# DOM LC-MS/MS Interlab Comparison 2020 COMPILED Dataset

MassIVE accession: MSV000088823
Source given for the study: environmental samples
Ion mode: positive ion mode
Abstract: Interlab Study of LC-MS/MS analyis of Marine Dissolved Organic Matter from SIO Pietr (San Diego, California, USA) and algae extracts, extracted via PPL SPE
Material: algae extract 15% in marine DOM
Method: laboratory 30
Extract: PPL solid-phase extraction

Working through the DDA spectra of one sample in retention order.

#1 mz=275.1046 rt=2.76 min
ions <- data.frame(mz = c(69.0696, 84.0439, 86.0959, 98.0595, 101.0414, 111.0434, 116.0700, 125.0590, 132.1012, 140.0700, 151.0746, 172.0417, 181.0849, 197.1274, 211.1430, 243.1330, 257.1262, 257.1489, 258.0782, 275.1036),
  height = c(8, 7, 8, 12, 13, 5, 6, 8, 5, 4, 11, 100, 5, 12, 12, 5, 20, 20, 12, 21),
  ann = c("C5H9+", "C4H6NO+", "C5H12N+", "C5H8NO+", "C5H9S+", "C6H7O2+", "C5H10NO2+", "C7H9O2+", "C6H14NO2+", "C7H10NO2+", "C9H11O2+", "C7H10NO2S+", "C10H13O3+ loss of CH6N2OS", "C10H17N2O2+ loss of CH2O2S", "C11H19N2O2+ loss of O2S", "C11H19N2O4+ loss of S", NA, NA, "C11H16NO4S+ loss of NH3", "C11H19N2O4S+ precursor"))
Best ion formula, uncertain: C11H19N2O4S+.

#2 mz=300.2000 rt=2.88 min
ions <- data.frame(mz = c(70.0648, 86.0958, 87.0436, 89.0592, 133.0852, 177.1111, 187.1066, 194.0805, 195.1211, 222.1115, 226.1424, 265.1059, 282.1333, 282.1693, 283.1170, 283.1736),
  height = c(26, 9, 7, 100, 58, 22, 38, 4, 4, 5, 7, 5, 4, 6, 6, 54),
  ann = c(NA, NA, "C4H7O2+", "C4H9O2+", "C6H13O3+", NA, NA, NA, "C8H19O5+", NA, NA, NA, NA, NA, NA, "C12H27O7+ loss of NH3"))
Ion formula C12H30NO7+; adduct and structure open. Class: Organooxygen compounds.

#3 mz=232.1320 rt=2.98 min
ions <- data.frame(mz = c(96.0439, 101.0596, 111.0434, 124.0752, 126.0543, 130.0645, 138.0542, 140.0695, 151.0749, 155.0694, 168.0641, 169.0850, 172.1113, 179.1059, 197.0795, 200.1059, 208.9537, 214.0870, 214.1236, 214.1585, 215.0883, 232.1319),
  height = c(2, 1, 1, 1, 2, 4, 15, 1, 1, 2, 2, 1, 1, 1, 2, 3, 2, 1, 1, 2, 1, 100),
  ann = c("C5H6NO+", "C5H9O2+", "C6H7O2+", "C7H10NO+", "C6H8NO2+", "C9H8N+", "C7H8NO2+ loss of C7H10", "C7H10NO2+ loss of C7H8", "C9H11O2+ loss of C5H7N", NA, NA, NA, "C12H14N+ loss of C2H4O2", "C11H15O2+ loss of C3H3N", NA, "C13H14NO+ loss of CH4O", NA, NA, NA, NA, NA, "C14H18NO2+ precursor"))
Ion formula C14H18NO2+; adduct and structure open.

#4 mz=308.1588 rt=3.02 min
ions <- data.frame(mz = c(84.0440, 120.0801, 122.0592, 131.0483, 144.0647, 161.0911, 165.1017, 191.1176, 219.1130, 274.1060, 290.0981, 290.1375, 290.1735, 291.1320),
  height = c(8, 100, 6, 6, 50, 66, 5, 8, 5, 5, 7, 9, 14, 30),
  ann = c("C4H6NO+", "C8H10N+", "C7H8NO+", "C9H7O+", "C6H10NO3+", "C6H13N2O3+", "C9H13N2O+", "C11H15N2O+", NA, NA, NA, NA, NA, "C15H19N2O4+ loss of NH3"))
C15H22N3O4+; most likely C15H21N3O4 as [M+H]+. No structure assigned. Class: Carboxylic acids and derivatives.

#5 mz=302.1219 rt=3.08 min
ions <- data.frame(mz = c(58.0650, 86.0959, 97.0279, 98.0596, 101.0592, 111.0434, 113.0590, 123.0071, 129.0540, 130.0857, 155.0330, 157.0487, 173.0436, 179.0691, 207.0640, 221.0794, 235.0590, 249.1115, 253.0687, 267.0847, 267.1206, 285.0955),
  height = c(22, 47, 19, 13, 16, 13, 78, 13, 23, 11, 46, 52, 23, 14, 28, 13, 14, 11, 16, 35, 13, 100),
  ann = c(NA, NA, "C5H5O2+", NA, "C5H9O2+", "C6H7O2+", "C6H9O2+", NA, "C6H9O3+", NA, "C7H7O4+", "C7H9O4+", "C7H9O5+", "C10H11O3+", "C11H11O4+ loss of C2H9NO3", "C12H13O4+ loss of CH7NO3", "C12H11O5+ loss of CH9NO2", NA, "C12H13O6+ loss of CH7NO", "C13H15O6+ loss of H2O + NH3", NA, "C13H17O7+ loss of NH3"))
Ion formula C13H20NO7+; adduct and structure open.

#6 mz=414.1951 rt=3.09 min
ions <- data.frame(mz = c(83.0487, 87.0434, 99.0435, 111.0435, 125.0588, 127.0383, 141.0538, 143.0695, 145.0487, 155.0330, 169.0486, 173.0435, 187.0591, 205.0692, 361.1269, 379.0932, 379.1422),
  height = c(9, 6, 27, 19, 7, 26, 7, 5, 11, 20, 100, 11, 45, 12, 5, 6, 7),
  ann = c("C5H7O+", "C4H7O2+", "C5H7O2+", "C6H7O2+", "C7H9O2+", "C6H7O3+", "C7H9O3+", "C7H11O3+", "C6H9O4+", "C7H7O4+", "C8H9O4+", "C7H9O5+", "C8H11O5+", "C8H13O6+", NA, NA, NA))
C16H32NO11+; most likely C16H28O11 as [M+NH4]+. No structure assigned.

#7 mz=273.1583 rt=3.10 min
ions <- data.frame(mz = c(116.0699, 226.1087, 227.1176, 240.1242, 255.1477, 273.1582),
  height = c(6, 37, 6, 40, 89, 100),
  ann = c("C5H10NO2+", "C14H14N2O+•", NA, "C15H16N2O+•", "C16H19N2O+ loss of H2O", "C16H21N2O2+ precursor"))
C16H21N2O2+; most likely C16H20N2O2 as [M+H]+. No structure assigned.

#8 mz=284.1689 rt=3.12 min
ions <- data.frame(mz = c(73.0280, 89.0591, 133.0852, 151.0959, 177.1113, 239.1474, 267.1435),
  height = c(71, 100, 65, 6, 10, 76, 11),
  ann = c("C3H5O2+", "C4H9O2+", "C6H13O3+", "C6H15O4+", "C8H17O4+", "C10H23O6+ loss of CH3NO", NA))
C11H26NO7+; most likely C11H22O7 as [M+NH4]+. No structure assigned.

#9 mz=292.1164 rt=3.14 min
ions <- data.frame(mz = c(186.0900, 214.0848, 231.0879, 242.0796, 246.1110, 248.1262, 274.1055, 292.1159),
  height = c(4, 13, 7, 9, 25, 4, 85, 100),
  ann = c("C12H12NO+", "C13H12NO2+ loss of C2H6O3", NA, "C14H12NO3+ loss of CH6O2", "C14H16NO3+ loss of CH2O2", "C14H18NO3+ loss of CO2", "C15H16NO4+ loss of H2O", "C15H18NO5+ precursor"))
Ion formula C15H18NO5+; adduct and structure open.

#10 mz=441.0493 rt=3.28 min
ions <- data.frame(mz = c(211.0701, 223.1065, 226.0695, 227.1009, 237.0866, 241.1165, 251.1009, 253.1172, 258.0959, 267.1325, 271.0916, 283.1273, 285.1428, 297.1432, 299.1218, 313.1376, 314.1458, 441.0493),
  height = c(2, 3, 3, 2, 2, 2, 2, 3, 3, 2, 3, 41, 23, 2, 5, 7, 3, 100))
No annotation.

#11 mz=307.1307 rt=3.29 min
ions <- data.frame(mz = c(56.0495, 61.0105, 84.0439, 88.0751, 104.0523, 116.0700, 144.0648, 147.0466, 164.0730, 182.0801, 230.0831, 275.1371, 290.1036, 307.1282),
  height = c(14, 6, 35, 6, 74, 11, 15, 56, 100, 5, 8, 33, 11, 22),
  ann = c("C3H6N+", "C2H5S+", "C4H6NO+", "C4H10NO+", "C4H10NS+", "C5H10NO2+", "C6H10NO3+", "C6H11O2S+", "C6H14NO2S+", "C9H12NO3+", "C10H16NO3S+ loss of C2H7NO2", NA, "C12H20NO5S+ loss of NH3", "C12H23N2O5S+ precursor"))
C12H23N2O5S+; most likely C12H22N2O5S as [M+H]+. No structure assigned. Class: Carboxylic acids and derivatives.
Chance of each structure for C12H22N2O5S [M+H]+: COC(=O)C(N)CCC(=O)NC(CCSC)C(=O)OC (in silico) 0.21; something else 0.79

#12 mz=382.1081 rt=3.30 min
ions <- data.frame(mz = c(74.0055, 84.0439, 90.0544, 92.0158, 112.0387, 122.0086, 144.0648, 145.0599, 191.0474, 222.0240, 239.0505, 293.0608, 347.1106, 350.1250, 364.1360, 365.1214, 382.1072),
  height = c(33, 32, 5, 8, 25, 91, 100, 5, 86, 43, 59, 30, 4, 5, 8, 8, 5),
  ann = c("C2H4NS+", "C4H6NO+", "C3H8NO2+", "C2H6NOS+", "C5H6NO2+", NA, "C6H10NO3+", "C5H9N2O3+", "C6H11N2O3S+", "C7H12NO3S2+", "C7H15N2O3S2+", "C10H17N2O4S2+ loss of C3H7NO2", NA, NA, NA, NA, "C13H24N3O6S2+ precursor"))
C13H24N3O6S2+; most likely C13H23N3O6S2 as [M+H]+. No structure assigned. Class: Carboxylic acids and derivatives.

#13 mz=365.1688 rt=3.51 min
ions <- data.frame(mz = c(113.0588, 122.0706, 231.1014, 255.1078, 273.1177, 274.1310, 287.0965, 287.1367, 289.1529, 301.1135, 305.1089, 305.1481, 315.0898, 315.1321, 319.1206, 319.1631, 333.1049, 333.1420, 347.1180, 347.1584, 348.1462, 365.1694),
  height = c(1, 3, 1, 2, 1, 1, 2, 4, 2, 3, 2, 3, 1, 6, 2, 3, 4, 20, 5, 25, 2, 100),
  ann = c("C6H9O2+", NA, NA, NA, NA, NA, NA, "C16H19N2O3+ loss of C2H6O3", "C16H21N2O3+ loss of C2H4O3", NA, NA, "C16H21N2O4+ loss of C2H4O2", NA, "C17H19N2O4+ loss of CH6O2", NA, "C17H23N2O4+ loss of CH2O2", NA, "C17H21N2O5+ loss of CH4O", NA, "C18H23N2O5+ loss of H2O", NA, "C18H25N2O6+ precursor"))
Ion formula C18H25N2O6+; adduct and structure open.

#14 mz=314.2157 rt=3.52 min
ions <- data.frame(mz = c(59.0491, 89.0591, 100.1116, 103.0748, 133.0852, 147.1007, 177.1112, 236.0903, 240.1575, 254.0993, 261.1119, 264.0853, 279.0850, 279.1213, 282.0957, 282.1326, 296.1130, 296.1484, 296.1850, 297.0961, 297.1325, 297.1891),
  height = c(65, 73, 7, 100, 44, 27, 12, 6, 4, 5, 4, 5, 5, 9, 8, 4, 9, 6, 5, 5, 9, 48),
  ann = c("C3H7O+", "C4H9O2+", NA, "C5H11O2+", "C6H13O3+", "C7H15O3+", NA, NA, NA, NA, NA, NA, NA, NA, NA, NA, NA, NA, NA, NA, NA, "C13H29O7+ loss of NH3"))
C13H32NO7+; most likely C13H28O7 as [M+NH4]+. No structure assigned.
Chance of each structure for C13H28O7 [M+NH4]+: hexaethylene glycol monomethyl ether, COCCOCCOCCOCCOCCOCCO 0.46; something else 0.54

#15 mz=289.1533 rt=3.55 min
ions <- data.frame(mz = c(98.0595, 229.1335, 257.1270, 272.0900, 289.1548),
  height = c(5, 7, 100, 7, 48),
  ann = c("C5H8NO+", NA, "C15H17N2O2+ loss of CH4O", NA, "C16H21N2O3+ precursor"))
Ion formula C16H21N2O3+; adduct and structure open.

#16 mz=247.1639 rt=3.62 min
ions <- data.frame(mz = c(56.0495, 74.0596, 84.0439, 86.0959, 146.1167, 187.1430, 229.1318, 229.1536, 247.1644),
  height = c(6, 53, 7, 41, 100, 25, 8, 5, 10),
  ann = c("C3H6N+", "C3H8NO+", "C4H6NO+", "C5H12N+", "C7H16NO2+", "C9H19N2O2+ loss of C2H4O2", NA, "C11H21N2O3+ loss of H2O", "C11H23N2O4+ precursor"))
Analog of Thr-Ile (CCC(C)C(NC(=O)C(N)C(C)O)C(=O)O); mass difference +14.0157, +CH2. (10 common, 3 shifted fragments) That gives C11H22N2O4 ([M+H]+). The link is tentative.

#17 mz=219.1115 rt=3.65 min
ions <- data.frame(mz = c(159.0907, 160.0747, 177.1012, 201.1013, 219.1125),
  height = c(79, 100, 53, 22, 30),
  ann = c("C10H11N2+ loss of C2H4O2", "C10H10NO+ loss of C2H5NO", "C10H13N2O+ loss of C2H2O", "C12H13N2O+ loss of H2O", "C12H15N2O2+ precursor"))
C12H15N2O2+; most likely C12H14N2O2 as [M+H]+. No structure assigned. Class: Indoles and derivatives.
Chance of each structure for C12H14N2O2 [M+H]+: N-Acetylserotonin, CC(=O)NCCc1c[nH]c2ccc(O)cc12 0.11; 3a-acetoxyl-1,2,3,3a,8,8a-hexahydropyrrolo-[2,3-b]indol, CC(=O)OC12CCNC1Nc1ccccc12 0.03; something else 0.86

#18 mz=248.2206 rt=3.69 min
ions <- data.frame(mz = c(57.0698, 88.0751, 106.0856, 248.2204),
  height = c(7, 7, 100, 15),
  ann = c("C4H9+", "C4H10NO+", "C4H12NO2+", "C13H30NO3+ precursor"))
Ion formula C13H30NO3+; adduct and structure open. Class: Organonitrogen compounds.

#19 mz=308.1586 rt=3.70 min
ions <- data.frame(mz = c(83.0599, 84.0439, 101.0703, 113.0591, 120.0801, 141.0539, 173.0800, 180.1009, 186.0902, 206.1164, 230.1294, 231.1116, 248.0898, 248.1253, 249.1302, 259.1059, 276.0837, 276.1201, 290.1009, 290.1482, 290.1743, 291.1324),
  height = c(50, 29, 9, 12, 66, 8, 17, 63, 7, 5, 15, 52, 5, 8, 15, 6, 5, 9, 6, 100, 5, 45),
  ann = c("C4H7N2+", "C4H6NO+", "C4H9N2O+", "C6H9O2+", "C8H10N+", "C7H9O3+", "C8H13O4+", "C10H14NO2+", "C12H12NO+", "C12H16NO2+", NA, "C13H15N2O2+ loss of C2H7NO2", "C13H14NO4+ loss of C2H8N2", NA, NA, "C14H15N2O3+ loss of CH7NO", NA, NA, NA, "C15H20N3O3+ loss of H2O", NA, "C15H19N2O4+ loss of NH3"))
C15H22N3O4+; most likely C15H21N3O4 as [M+H]+. No structure assigned. Class: Carboxylic acids and derivatives.
Chance of each structure for C15H21N3O4 [M+H]+: COC(=O)C(Cc1ccccc1)NC(=O)C(N)CCC(N)=O (in silico) 0.16; something else 0.84

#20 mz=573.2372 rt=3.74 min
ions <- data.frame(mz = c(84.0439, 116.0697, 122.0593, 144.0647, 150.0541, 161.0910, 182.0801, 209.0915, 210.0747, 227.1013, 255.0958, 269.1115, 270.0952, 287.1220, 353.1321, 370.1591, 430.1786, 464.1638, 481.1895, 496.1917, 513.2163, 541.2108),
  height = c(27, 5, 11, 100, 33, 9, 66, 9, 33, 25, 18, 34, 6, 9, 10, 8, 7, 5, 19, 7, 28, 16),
  ann = c("C4H6NO+", "C5H10NO2+", "C7H8NO+", "C6H10NO3+", "C8H8NO2+", "C6H13N2O3+", "C9H12NO3+", "C10H13N2O3+", "C10H12NO4+", "C10H15N2O4+", "C11H15N2O5+", "C12H17N2O5+", "C12H16NO6+", "C12H19N2O6+", "C16H21N2O7+", "C16H24N3O7+", "C18H28N3O9+", "C21H26N3O9+", "C21H29N4O9+ loss of C3H8O3", NA, "C22H33N4O10+ loss of C2H4O2", "C23H33N4O11+ loss of CH4O"))
Ion formula C24H37N4O12+; adduct and structure open. Class: Carboxylic acids and derivatives.

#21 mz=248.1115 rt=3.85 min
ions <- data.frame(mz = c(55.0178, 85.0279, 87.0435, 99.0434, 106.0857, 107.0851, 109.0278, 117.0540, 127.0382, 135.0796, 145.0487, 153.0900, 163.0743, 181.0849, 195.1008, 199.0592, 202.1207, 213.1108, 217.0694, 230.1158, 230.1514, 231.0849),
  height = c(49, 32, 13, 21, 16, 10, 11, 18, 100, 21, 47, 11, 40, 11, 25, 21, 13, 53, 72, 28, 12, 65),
  ann = c("C3H3O+", "C4H5O2+", "C4H7O2+", "C5H7O2+", NA, "C8H11+", "C6H5O2+", "C5H9O3+", "C6H7O3+", "C9H11O+", "C6H9O4+", "C9H13O2+ loss of CH5NO4", NA, NA, NA, "C9H11O5+ loss of CH7NO", NA, NA, "C9H13O6+ loss of CH5N", NA, NA, "C10H15O6+ loss of NH3"))
C10H18NO6+; most likely C10H14O6 as [M+NH4]+. No structure assigned.

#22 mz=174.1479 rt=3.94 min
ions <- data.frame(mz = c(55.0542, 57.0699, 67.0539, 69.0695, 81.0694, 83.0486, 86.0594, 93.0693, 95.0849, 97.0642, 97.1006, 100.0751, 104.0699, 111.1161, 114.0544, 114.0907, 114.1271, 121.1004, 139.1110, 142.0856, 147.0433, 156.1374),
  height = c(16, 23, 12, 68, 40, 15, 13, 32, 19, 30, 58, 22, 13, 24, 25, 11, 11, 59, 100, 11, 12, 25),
  ann = c("C4H7+", "C4H9+", "C5H7+", "C5H9+", "C6H9+ loss of C3H11NO2", "C5H7O+ loss of C4H13NO", "C4H8NO+ loss of C5H12O", "C7H9+ loss of C2H11NO2", "C7H11+ loss of C2H9NO2", "C6H9O+ loss of C3H11NO", "C7H13+ loss of C2H7NO2", "C5H10NO+ loss of C4H10O", "C4H10NO2+ loss of C5H10", "C8H15+ loss of CH5NO2", NA, "C6H12NO+ loss of C3H8O", "C7H16N+ loss of C2H4O2", "C9H13+ loss of 2 H2O + NH3", "C9H15O+ loss of H2O + NH3", NA, NA, "C9H18NO+ loss of H2O"))
Level 3: related to the [M+H]+ ion of Allyl hexanoate, C=CCOC(=O)CCCCC, with +H3N (+17.0265 Da). (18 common, 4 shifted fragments) That gives C9H20NO2+. Suggests ammonia added, most simply the ammonium adduct of the same compound. The scaffold is a hypothesis.

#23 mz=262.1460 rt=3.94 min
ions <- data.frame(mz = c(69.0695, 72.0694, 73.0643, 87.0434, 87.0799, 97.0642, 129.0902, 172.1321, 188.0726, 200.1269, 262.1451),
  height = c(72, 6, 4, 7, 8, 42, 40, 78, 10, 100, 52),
  ann = c("C5H9+", NA, "C4H9O+", "C4H7O2+", "C5H11O+", "C6H9O+", "C7H13O2+", "C9H18NO2+ loss of C3H6OS", "C8H14NO2S+ loss of C4H10O", "C10H18NO3+ loss of C2H6S", "C12H24NO3S+ precursor"))
Precursor ion composition C12H24NO3S+; no structure assigned.

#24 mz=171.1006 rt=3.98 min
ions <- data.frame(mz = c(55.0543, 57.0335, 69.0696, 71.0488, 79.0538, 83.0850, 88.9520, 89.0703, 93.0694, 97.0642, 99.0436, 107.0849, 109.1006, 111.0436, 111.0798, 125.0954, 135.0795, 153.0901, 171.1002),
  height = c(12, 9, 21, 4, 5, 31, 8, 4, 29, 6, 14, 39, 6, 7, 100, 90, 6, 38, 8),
  ann = c("C4H7+", "C3H5O+", "C5H9+", "C4H7O+", "C6H7+ loss of C3H8O3", "C6H11+ loss of C3H4O3", NA, NA, "C7H9+ loss of C2H6O3", "C6H9O+ loss of C3H6O2", "C5H7O2+ loss of C4H8O", "C8H11+ loss of CH2O2 + H2O", "C8H13+ loss of CH2O3", "C6H7O2+ loss of C3H8O", "C7H11O+ loss of C2H4O2", "C8H13O+ loss of CH2O2", "C9H11O+ loss of 2 H2O", "C9H13O2+ loss of H2O", "C9H15O3+ precursor"))
Level 3: related to the [M+H]+ ion of 6-[(2Z)-pent-2-en-1-yl]oxan-2-one, CCC=CCC1CCCC(=O)O1, with +O -CH2 (+1.9793 Da). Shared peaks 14, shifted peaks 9. Ion C9H15O3+, neutral C9H14O3. Treat the relationship as a lead only.

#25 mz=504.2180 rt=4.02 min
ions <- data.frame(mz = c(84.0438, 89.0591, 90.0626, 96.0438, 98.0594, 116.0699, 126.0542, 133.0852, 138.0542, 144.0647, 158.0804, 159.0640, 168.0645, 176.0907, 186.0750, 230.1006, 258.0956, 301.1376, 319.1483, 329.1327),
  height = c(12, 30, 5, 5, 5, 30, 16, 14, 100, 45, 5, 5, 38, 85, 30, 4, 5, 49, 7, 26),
  ann = c(NA, NA, NA, NA, "C5H8NO+", "C5H10NO2+", "C6H8NO2+", NA, "C7H8NO2+", "C6H10NO3+", "C7H12NO3+", NA, "C8H10NO3+", "C7H14NO4+", "C8H12NO4+", "C10H16NO5+", "C11H16NO6+", "C13H21N2O6+", NA, "C14H21N2O7+"))
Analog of (anNAM)-Ae (CC(=O)NC1C2OCC(O2)C(O)C1OC(C)C(=O)NC(C)C(=O)NC(CCC(=O)O)C(=O)O); mass difference +28.0313, +C2H4. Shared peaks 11, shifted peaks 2. That gives C21H33N3O11 ([M+H]+). The scaffold is a hypothesis.
